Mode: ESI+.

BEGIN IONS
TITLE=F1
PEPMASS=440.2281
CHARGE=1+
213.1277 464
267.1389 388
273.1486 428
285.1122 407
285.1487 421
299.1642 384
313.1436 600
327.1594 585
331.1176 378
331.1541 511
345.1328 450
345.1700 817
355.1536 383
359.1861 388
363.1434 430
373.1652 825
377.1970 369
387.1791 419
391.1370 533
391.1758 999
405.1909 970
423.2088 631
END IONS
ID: Ion C22H34NO8+, likely [M+NH4]+ of C22H30O8; structure open. It comes off at 465 s.
Fragment ions: 213.1277 C15H17O+; 273.1486 C17H21O3+; 299.1642 C19H23O3+; 313.1436 C19H21O4+; 327.1594 C20H23O4+; 331.1541 C19H23O5+; 345.1328 C19H21O6+ loss of C3H13NO2; 345.1700 C20H25O5+ loss of C2H9NO3; 355.1536 C21H23O5+ loss of CH11NO3; 359.1861 C21H27O5+ loss of CH7NO3; 363.1434 C19H23O7+ loss of C3H11NO; 373.1652 C21H25O6+ loss of CH9NO2; 377.1970 C21H29O6+ loss of CH5NO2; 387.1791 C22H27O6+ loss of 2 H2O + NH3; 391.1758 C21H27O7+ loss of CH7NO; 405.1909 C22H29O7+ loss of H2O + NH3

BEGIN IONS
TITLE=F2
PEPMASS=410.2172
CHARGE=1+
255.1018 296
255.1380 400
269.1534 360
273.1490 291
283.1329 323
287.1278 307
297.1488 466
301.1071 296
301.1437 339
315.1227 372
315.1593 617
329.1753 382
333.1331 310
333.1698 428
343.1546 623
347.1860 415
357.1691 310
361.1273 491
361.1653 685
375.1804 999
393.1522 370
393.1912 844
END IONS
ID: Ion C21H32NO7+, likely [M+NH4]+ of C21H28O7; structure open. It comes off at 465 s.
Fragment ions: 269.1534 C18H21O2+; 273.1490 C17H21O3+; 283.1329 C18H19O3+; 297.1488 C19H21O3+; 301.1437 C18H21O4+; 315.1227 C18H19O5+ loss of C3H13NO2; 315.1593 C19H23O4+ loss of C2H9NO3; 329.1753 C20H25O4+ loss of CH7NO3; 333.1331 C18H21O6+ loss of C3H11NO; 333.1698 C19H25O5+ loss of C2H7NO2; 343.1546 C20H23O5+ loss of CH9NO2; 347.1860 C20H27O5+ loss of CH5NO2; 357.1691 C21H25O5+ loss of 2 H2O + NH3; 361.1653 C20H25O6+ loss of CH7NO; 375.1804 C21H27O6+ loss of H2O + NH3; 393.1912 C21H29O7+ loss of NH3

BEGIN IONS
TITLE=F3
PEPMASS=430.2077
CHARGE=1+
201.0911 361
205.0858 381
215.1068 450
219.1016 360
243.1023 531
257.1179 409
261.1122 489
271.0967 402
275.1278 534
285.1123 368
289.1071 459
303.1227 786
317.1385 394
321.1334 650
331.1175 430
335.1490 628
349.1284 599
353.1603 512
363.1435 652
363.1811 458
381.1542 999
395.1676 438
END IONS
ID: Ion C20H32NO9+, likely [M+NH4]+ of C20H28O9; structure open. It comes off at 466 s.
Fragment ions: 201.0911 C13H13O2+; 205.0858 C12H13O3+; 215.1068 C14H15O2+; 219.1016 C13H15O3+; 285.1123 C17H17O4+; 303.1227 C17H19O5+; 317.1385 C18H21O5+; 321.1334 C17H21O6+; 331.1175 C18H19O6+ loss of C2H13NO3; 335.1490 C18H23O6+ loss of C2H9NO3; 349.1284 C18H21O7+ loss of C2H11NO2; 353.1603 C18H25O7+ loss of C2H7NO2; 363.1435 C19H23O7+ loss of CH9NO2; 381.1542 C19H25O8+ loss of CH7NO

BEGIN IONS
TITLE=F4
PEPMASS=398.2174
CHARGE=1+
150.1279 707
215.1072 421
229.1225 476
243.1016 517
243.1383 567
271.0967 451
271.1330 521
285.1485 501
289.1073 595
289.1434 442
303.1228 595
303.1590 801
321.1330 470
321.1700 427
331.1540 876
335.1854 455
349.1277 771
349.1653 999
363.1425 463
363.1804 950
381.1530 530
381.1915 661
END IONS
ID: Composition C20H32NO7+; not identified further. It comes off at 466 s.
Fragment ions: 150.1279 C10H16N+; 215.1072 C14H15O2+; 271.1330 C17H19O3+; 285.1485 C18H21O3+; 289.1434 C17H21O4+; 303.1228 C17H19O5+ loss of C3H13NO2; 303.1590 C18H23O4+ loss of C2H9NO3; 321.1330 C17H21O6+ loss of C3H11NO; 321.1700 C18H25O5+ loss of C2H7NO2; 331.1540 C19H23O5+ loss of CH9NO2; 335.1854 C19H27O5+ loss of CH5NO2; 349.1653 C19H25O6+ loss of CH7NO; 363.1804 C20H27O6+ loss of H2O + NH3; 381.1915 C20H29O7+ loss of NH3

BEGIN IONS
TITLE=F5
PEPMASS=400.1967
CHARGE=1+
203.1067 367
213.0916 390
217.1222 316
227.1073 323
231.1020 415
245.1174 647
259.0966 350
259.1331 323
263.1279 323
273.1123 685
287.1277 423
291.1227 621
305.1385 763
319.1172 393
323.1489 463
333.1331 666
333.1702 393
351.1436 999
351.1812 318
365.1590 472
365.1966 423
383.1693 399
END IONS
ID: Ion C19H30NO8+, likely [M+NH4]+ of C19H26O8; structure open. It comes off at 468 s.
Fragment ions: 203.1067 C13H15O2+; 213.0916 C14H13O2+; 217.1222 C14H17O2+; 259.1331 C16H19O3+; 263.1279 C15H19O4+; 273.1123 C16H17O4+; 287.1277 C17H19O4+; 291.1227 C16H19O5+; 305.1385 C17H21O5+ loss of C2H9NO3; 319.1172 C17H19O6+ loss of C2H11NO2; 323.1489 C17H23O6+ loss of C2H7NO2; 333.1331 C18H21O6+ loss of CH9NO2; 351.1436 C18H23O7+ loss of CH7NO; 365.1590 C19H25O7+ loss of H2O + NH3; 383.1693 C19H27O8+ loss of NH3

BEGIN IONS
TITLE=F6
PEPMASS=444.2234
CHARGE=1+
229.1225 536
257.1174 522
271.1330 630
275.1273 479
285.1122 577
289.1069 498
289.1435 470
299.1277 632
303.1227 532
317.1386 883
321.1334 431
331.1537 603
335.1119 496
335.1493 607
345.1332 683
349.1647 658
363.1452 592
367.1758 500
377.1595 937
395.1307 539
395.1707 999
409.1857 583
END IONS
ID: Ion C21H34NO9+, likely [M+NH4]+ of C21H30O9; structure open. It comes off at 468 s.
Fragment ions: 229.1225 C15H17O2+; 299.1277 C18H19O4+; 317.1386 C18H21O5+; 331.1537 C19H23O5+; 335.1493 C18H23O6+; 345.1332 C19H21O6+ loss of C2H13NO3; 349.1647 C19H25O6+ loss of C2H9NO3; 363.1452 C19H23O7+ loss of C2H11NO2; 367.1758 C19H27O7+ loss of C2H7NO2; 377.1595 C20H25O7+ loss of CH9NO2; 395.1707 C20H27O8+ loss of CH7NO; 409.1857 C21H29O8+ loss of H2O + NH3

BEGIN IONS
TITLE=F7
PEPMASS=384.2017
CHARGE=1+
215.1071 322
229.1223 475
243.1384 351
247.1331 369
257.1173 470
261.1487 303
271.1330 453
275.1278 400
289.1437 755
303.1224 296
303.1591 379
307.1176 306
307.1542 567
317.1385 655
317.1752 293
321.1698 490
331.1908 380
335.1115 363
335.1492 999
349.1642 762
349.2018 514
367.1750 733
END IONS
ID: Ion C19H30NO7+, likely [M+NH4]+ of C19H26O7; structure open. It comes off at 468 s.
Fragment ions: 243.1384 C16H19O2+; 247.1331 C15H19O3+; 257.1173 C16H17O3+; 261.1487 C16H21O3+; 271.1330 C17H19O3+; 275.1278 C16H19O4+; 289.1437 C17H21O4+ loss of C2H9NO3; 303.1224 C17H19O5+ loss of C2H11NO2; 303.1591 C18H23O4+ loss of CH7NO3; 307.1176 C16H19O6+ loss of C3H11NO; 307.1542 C17H23O5+ loss of C2H7NO2; 317.1385 C18H21O5+ loss of CH9NO2; 321.1698 C18H25O5+ loss of CH5NO2; 335.1492 C18H23O6+ loss of CH7NO; 349.1642 C19H25O6+ loss of H2O + NH3; 367.1750 C19H27O7+ loss of NH3

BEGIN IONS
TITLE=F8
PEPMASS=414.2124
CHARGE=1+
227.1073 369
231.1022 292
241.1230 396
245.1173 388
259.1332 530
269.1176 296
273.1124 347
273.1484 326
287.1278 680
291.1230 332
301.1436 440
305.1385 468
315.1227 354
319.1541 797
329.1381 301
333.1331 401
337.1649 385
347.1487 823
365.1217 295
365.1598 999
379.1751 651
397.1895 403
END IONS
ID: Ion C20H32NO8+, likely [M+NH4]+ of C20H28O8; structure open. It comes off at 469 s.
Fragment ions: 227.1073 C15H15O2+; 269.1176 C17H17O3+; 273.1484 C17H21O3+; 287.1278 C17H19O4+; 301.1436 C18H21O4+; 305.1385 C17H21O5+; 315.1227 C18H19O5+ loss of C2H13NO3; 319.1541 C18H23O5+ loss of C2H9NO3; 329.1381 C19H21O5+ loss of CH11NO3; 333.1331 C18H21O6+ loss of C2H11NO2; 337.1649 C18H25O6+ loss of C2H7NO2; 347.1487 C19H23O6+ loss of CH9NO2; 365.1598 C19H25O7+ loss of CH7NO; 379.1751 C20H27O7+ loss of H2O + NH3

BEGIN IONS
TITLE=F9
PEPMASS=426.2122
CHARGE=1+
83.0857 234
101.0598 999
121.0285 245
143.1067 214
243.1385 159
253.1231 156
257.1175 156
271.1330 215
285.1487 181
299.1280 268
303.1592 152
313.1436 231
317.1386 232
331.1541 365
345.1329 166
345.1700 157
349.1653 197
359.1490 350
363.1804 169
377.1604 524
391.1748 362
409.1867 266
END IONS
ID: Ion C21H32NO8+, likely [M+NH4]+ of C21H28O8; structure open. It comes off at 469 s.
Fragment ions: 83.0857 C6H11+; 101.0598 C5H9O2+; 121.0285 C7H5O2+; 143.1067 C8H15O2+; 243.1385 C16H19O2+; 285.1487 C18H21O3+; 299.1280 C18H19O4+; 303.1592 C18H23O4+; 313.1436 C19H21O4+; 317.1386 C18H21O5+; 331.1541 C19H23O5+ loss of C2H9NO3; 345.1329 C19H21O6+ loss of C2H11NO2; 345.1700 C20H25O5+ loss of CH7NO3; 349.1653 C19H25O6+ loss of C2H7NO2; 359.1490 C20H23O6+ loss of CH9NO2; 363.1804 C20H27O6+ loss of CH5NO2; 377.1604 C20H25O7+ loss of CH7NO; 391.1748 C21H27O7+ loss of H2O + NH3; 409.1867 C21H29O8+ loss of NH3

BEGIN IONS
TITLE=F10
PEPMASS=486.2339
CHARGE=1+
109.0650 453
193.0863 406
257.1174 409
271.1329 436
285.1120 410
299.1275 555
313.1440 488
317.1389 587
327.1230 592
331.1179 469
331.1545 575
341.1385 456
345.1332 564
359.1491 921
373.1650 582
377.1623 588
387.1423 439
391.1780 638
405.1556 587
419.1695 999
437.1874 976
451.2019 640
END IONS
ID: Ion C23H36NO10+, likely [M+NH4]+ of C23H32O10; structure open. It comes off at 469 s.
Fragment ions: 109.0650 C7H9O+; 193.0863 C11H13O3+; 257.1174 C16H17O3+; 341.1385 C20H21O5+; 359.1491 C20H23O6+; 373.1650 C21H25O6+; 405.1556 C21H25O8+ loss of C2H11NO2; 419.1695 C22H27O8+ loss of CH9NO2

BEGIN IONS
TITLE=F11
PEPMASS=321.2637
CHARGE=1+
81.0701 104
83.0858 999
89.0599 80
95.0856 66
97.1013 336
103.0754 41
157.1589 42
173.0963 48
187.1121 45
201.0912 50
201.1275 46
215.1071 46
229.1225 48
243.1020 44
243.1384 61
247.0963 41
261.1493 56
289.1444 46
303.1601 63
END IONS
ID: Ion C17H37O5+, likely [M+H]+ of C17H36O5; structure open. It comes off at 470 s.
Fragment ions: 81.0701 C6H9+; 83.0858 C6H11+; 95.0856 C7H11+; 97.1013 C7H13+; 103.0754 C5H11O2+; 157.1589 C10H21O+

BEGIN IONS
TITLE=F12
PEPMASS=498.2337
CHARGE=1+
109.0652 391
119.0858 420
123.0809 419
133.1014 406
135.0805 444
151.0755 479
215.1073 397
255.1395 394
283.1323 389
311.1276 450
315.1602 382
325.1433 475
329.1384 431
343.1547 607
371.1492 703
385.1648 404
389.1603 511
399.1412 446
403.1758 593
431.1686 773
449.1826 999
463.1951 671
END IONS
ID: Composition C24H36NO10+; not identified further. It comes off at 470 s.
Fragment ions: 109.0652 C7H9O+; 119.0858 C9H11+; 123.0809 C8H11O+; 133.1014 C10H13+; 135.0805 C9H11O+; 151.0755 C9H11O2+; 215.1073 C14H15O2+; 315.1602 C19H23O4+; 371.1492 C21H23O6+; 385.1648 C22H25O6+; 389.1603 C21H25O7+; 403.1758 C22H27O7+ loss of C2H9NO3; 449.1826 C23H29O9+ loss of CH7NO; 463.1951 C24H31O9+ loss of H2O + NH3

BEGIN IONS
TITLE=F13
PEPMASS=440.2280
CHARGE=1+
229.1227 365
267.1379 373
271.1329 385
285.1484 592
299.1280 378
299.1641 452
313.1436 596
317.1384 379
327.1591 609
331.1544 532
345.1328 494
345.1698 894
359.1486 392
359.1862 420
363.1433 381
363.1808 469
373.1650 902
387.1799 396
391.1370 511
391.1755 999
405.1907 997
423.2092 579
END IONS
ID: Ion C22H34NO8+, likely [M+NH4]+ of C22H30O8; structure open. It comes off at 471 s.
Fragment ions: 229.1227 C15H17O2+; 299.1641 C19H23O3+; 313.1436 C19H21O4+; 327.1591 C20H23O4+; 331.1544 C19H23O5+; 345.1328 C19H21O6+ loss of C3H13NO2; 345.1698 C20H25O5+ loss of C2H9NO3; 359.1486 C20H23O6+ loss of C2H11NO2; 359.1862 C21H27O5+ loss of CH7NO3; 363.1433 C19H23O7+ loss of C3H11NO; 363.1808 C20H27O6+ loss of C2H7NO2; 373.1650 C21H25O6+ loss of CH9NO2; 387.1799 C22H27O6+ loss of 2 H2O + NH3; 391.1755 C21H27O7+ loss of CH7NO; 405.1907 C22H29O7+ loss of H2O + NH3

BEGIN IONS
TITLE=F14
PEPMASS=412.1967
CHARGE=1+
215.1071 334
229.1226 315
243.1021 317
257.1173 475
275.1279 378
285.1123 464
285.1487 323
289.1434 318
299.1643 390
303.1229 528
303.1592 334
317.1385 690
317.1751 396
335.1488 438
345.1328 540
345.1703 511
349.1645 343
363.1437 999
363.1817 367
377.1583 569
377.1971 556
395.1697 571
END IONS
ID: Ion C20H30NO8+, likely [M+NH4]+ of C20H26O8; structure open. It comes off at 472 s.
Fragment ions: 215.1071 C14H15O2+; 229.1226 C15H17O2+; 275.1279 C16H19O4+; 285.1123 C17H17O4+; 285.1487 C18H21O3+; 289.1434 C17H21O4+; 299.1643 C19H23O3+; 303.1229 C17H19O5+; 303.1592 C18H23O4+; 317.1385 C18H21O5+ loss of C2H9NO3; 317.1751 C19H25O4+ loss of CH5NO4; 335.1488 C18H23O6+ loss of C2H7NO2; 345.1328 C19H21O6+ loss of CH9NO2; 349.1645 C19H25O6+ loss of CH5NO2; 363.1437 C19H23O7+ loss of CH7NO; 395.1697 C20H27O8+ loss of NH3

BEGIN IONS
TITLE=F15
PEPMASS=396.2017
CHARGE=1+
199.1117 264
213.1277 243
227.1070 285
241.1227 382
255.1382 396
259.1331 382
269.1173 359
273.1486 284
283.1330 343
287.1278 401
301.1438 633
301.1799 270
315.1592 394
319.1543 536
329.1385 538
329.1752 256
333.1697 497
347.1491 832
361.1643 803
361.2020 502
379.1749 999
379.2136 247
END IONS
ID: Ion C20H30NO7+, likely [M+NH4]+ of C20H26O7; structure open. It comes off at 472 s.
Fragment ions: 199.1117 C14H15O+; 213.1277 C15H17O+; 255.1382 C17H19O2+; 259.1331 C16H19O3+; 269.1173 C17H17O3+; 273.1486 C17H21O3+; 283.1330 C18H19O3+; 287.1278 C17H19O4+; 301.1438 C18H21O4+ loss of C2H9NO3; 301.1799 C19H25O3+ loss of CH5NO4; 315.1592 C19H23O4+ loss of CH7NO3; 319.1543 C18H23O5+ loss of C2H7NO2; 329.1385 C19H21O5+ loss of CH9NO2; 333.1697 C19H25O5+ loss of CH5NO2; 347.1491 C19H23O6+ loss of CH7NO; 361.1643 C20H25O6+ loss of H2O + NH3; 379.1749 C20H27O7+ loss of NH3

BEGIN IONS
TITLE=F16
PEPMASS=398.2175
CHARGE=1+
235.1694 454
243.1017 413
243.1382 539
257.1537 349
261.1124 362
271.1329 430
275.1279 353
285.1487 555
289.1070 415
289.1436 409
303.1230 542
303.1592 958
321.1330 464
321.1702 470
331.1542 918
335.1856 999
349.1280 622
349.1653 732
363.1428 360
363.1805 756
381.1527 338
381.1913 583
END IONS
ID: Ion C20H32NO7+, likely [M+NH4]+ of C20H28O7; structure open. It comes off at 473 s.
Fragment ions: 235.1694 C15H23O2+; 257.1537 C17H21O2+; 271.1329 C17H19O3+; 285.1487 C18H21O3+; 289.1436 C17H21O4+; 303.1230 C17H19O5+ loss of C3H13NO2; 303.1592 C18H23O4+ loss of C2H9NO3; 321.1330 C17H21O6+ loss of C3H11NO; 321.1702 C18H25O5+ loss of C2H7NO2; 331.1542 C19H23O5+ loss of CH9NO2; 335.1856 C19H27O5+ loss of CH5NO2; 349.1653 C19H25O6+ loss of CH7NO; 363.1805 C20H27O6+ loss of H2O + NH3; 381.1913 C20H29O7+ loss of NH3

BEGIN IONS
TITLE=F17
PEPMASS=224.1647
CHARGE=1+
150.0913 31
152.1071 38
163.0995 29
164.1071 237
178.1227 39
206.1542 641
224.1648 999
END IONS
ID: Ion C13H22NO2+, likely [M+H]+ of C13H21NO2; structure open. It comes off at 473 s.
Fragment ions: 150.0913 C9H12NO+ loss of C4H10O; 152.1071 C9H14NO+ loss of C4H8O; 164.1071 C10H14NO+ loss of C3H8O; 178.1227 C11H16NO+ loss of C2H6O; 206.1542 C13H20NO+ loss of H2O; 224.1648 C13H22NO2+ precursor

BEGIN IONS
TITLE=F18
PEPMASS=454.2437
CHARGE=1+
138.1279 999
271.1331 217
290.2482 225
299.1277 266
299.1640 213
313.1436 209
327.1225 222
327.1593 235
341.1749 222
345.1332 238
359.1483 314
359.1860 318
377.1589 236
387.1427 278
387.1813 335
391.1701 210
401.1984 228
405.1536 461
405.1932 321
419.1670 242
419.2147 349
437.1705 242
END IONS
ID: Composition C23H36NO8+; not identified further. It comes off at 473 s.
Fragment ions: 290.2482 C19H32NO+; 327.1593 C20H23O4+; 341.1749 C21H25O4+; 359.1483 C20H23O6+ loss of C3H13NO2; 359.1860 C21H27O5+ loss of C2H9NO3; 377.1589 C20H25O7+ loss of C3H11NO; 387.1813 C22H27O6+ loss of CH9NO2

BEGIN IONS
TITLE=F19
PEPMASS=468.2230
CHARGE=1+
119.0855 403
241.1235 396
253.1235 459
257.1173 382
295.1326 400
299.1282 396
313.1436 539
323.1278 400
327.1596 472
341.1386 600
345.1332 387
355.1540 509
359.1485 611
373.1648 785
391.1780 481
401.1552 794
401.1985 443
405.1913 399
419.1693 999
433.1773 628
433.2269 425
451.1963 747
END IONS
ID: Ion C23H34NO9+, likely [M+NH4]+ of C23H30O9; structure open. It comes off at 474 s.
Fragment ions: 119.0855 C9H11+; 257.1173 C16H17O3+; 323.1278 C20H19O4+; 327.1596 C20H23O4+; 341.1386 C20H21O5+; 355.1540 C21H23O5+; 359.1485 C20H23O6+; 373.1648 C21H25O6+ loss of C2H9NO3; 405.1913 C22H29O7+ loss of CH5NO2; 419.1693 C22H27O8+ loss of CH7NO; 451.1963 C23H31O9+ loss of NH3

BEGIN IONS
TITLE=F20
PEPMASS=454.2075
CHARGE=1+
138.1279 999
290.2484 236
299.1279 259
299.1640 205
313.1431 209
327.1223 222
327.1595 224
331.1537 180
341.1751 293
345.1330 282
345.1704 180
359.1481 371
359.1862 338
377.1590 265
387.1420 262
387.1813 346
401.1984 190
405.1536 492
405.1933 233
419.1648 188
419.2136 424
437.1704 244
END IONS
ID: Composition C22H32NO9+; not identified further. It comes off at 474 s.
Fragment ions: 299.1640 C19H23O3+; 313.1431 C19H21O4+; 327.1223 C19H19O5+; 327.1595 C20H23O4+; 331.1537 C19H23O5+; 341.1751 C21H25O4+; 345.1330 C19H21O6+; 345.1704 C20H25O5+; 359.1481 C20H23O6+ loss of C2H9NO3; 359.1862 C21H27O5+ loss of CH5NO4; 377.1590 C20H25O7+ loss of C2H7NO2; 405.1536 C21H25O8+ loss of CH7NO

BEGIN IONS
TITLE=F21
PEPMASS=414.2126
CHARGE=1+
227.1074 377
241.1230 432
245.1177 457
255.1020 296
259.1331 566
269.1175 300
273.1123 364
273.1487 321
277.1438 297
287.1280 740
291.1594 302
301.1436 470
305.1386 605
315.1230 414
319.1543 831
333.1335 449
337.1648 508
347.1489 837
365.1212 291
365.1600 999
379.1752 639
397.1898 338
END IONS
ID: Ion C20H32NO8+, likely [M+NH4]+ of C20H28O8; structure open. It comes off at 475 s.
Fragment ions: 227.1074 C15H15O2+; 269.1175 C17H17O3+; 273.1487 C17H21O3+; 277.1438 C16H21O4+; 287.1280 C17H19O4+; 291.1594 C17H23O4+; 301.1436 C18H21O4+; 305.1386 C17H21O5+; 315.1230 C18H19O5+ loss of C2H13NO3; 319.1543 C18H23O5+ loss of C2H9NO3; 333.1335 C18H21O6+ loss of C2H11NO2; 337.1648 C18H25O6+ loss of C2H7NO2; 347.1489 C19H23O6+ loss of CH9NO2; 365.1600 C19H25O7+ loss of CH7NO; 379.1752 C20H27O7+ loss of H2O + NH3

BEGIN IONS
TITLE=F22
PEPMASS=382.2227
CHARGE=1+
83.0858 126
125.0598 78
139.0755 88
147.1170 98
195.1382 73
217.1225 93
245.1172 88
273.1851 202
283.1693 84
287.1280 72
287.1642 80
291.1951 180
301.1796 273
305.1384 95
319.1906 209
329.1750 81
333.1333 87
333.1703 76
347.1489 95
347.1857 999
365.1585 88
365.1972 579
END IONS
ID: Ion C20H32NO6+, likely [M+NH4]+ of C20H28O6; structure open. It comes off at 475 s.
Fragment ions: 83.0858 C6H11+; 125.0598 C7H9O2+; 139.0755 C8H11O2+; 147.1170 C11H15+; 195.1382 C12H19O2+; 217.1225 C14H17O2+; 273.1851 C18H25O2+; 283.1693 C19H23O2+ loss of CH9NO4; 287.1280 C17H19O4+ loss of C3H13NO2; 287.1642 C18H23O3+ loss of C2H9NO3; 291.1951 C18H27O3+ loss of C2H5NO3; 301.1796 C19H25O3+ loss of CH7NO3; 305.1384 C17H21O5+ loss of C3H11NO; 319.1906 C19H27O4+ loss of CH5NO2; 329.1750 C20H25O4+ loss of 2 H2O + NH3; 333.1703 C19H25O5+ loss of CH7NO; 347.1857 C20H27O5+ loss of H2O + NH3; 365.1972 C20H29O6+ loss of NH3

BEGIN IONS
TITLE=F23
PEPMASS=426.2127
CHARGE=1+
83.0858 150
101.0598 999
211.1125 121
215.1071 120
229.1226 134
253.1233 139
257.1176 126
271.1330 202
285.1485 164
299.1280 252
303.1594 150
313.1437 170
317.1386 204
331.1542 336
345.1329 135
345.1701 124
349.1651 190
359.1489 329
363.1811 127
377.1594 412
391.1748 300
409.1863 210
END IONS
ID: Ion C21H32NO8+, likely [M+NH4]+ of C21H28O8; structure open. It comes off at 475 s.
Fragment ions: 83.0858 C6H11+; 101.0598 C5H9O2+; 211.1125 C15H15O+; 215.1071 C14H15O2+; 229.1226 C15H17O2+; 285.1485 C18H21O3+; 299.1280 C18H19O4+; 303.1594 C18H23O4+; 313.1437 C19H21O4+; 317.1386 C18H21O5+; 331.1542 C19H23O5+ loss of C2H9NO3; 345.1329 C19H21O6+ loss of C2H11NO2; 345.1701 C20H25O5+ loss of CH7NO3; 349.1651 C19H25O6+ loss of C2H7NO2; 359.1489 C20H23O6+ loss of CH9NO2; 363.1811 C20H27O6+ loss of CH5NO2; 377.1594 C20H25O7+ loss of CH7NO; 391.1748 C21H27O7+ loss of H2O + NH3; 409.1863 C21H29O8+ loss of NH3

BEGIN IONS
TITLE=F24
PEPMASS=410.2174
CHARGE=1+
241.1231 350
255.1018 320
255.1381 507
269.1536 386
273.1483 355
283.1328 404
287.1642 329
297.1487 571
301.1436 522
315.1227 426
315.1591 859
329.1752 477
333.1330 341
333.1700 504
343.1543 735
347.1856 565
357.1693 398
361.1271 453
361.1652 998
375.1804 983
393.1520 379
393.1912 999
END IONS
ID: Ion C21H32NO7+, likely [M+NH4]+ of C21H28O7; structure open. It comes off at 476 s.
Fragment ions: 269.1536 C18H21O2+; 273.1483 C17H21O3+; 283.1328 C18H19O3+; 287.1642 C18H23O3+; 297.1487 C19H21O3+; 301.1436 C18H21O4+; 315.1227 C18H19O5+ loss of C3H13NO2; 315.1591 C19H23O4+ loss of C2H9NO3; 329.1752 C20H25O4+ loss of CH7NO3; 333.1330 C18H21O6+ loss of C3H11NO; 333.1700 C19H25O5+ loss of C2H7NO2; 343.1543 C20H23O5+ loss of CH9NO2; 347.1856 C20H27O5+ loss of CH5NO2; 357.1693 C21H25O5+ loss of 2 H2O + NH3; 361.1652 C20H25O6+ loss of CH7NO; 375.1804 C21H27O6+ loss of H2O + NH3; 393.1912 C21H29O7+ loss of NH3

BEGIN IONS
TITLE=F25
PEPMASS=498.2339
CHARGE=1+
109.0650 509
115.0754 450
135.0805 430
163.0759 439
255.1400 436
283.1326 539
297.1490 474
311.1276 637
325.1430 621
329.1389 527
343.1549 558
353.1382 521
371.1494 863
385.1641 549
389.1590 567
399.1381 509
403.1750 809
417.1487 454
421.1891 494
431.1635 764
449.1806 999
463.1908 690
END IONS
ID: Ion C24H36NO10+, likely [M+NH4]+ of C24H32O10; structure open. It comes off at 476 s.
Fragment ions: 109.0650 C7H9O+; 115.0754 C6H11O2+; 135.0805 C9H11O+; 163.0759 C10H11O2+; 353.1382 C21H21O5+; 371.1494 C21H23O6+; 385.1641 C22H25O6+; 389.1590 C21H25O7+; 403.1750 C22H27O7+ loss of C2H9NO3; 449.1806 C23H29O9+ loss of CH7NO

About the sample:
Source given for the study: Ocean Environmental Samples
Instrument: Q Exactive
This injection: method: Q Exactive
Title: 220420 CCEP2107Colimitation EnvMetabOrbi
Keywords: Ocean
MassIVE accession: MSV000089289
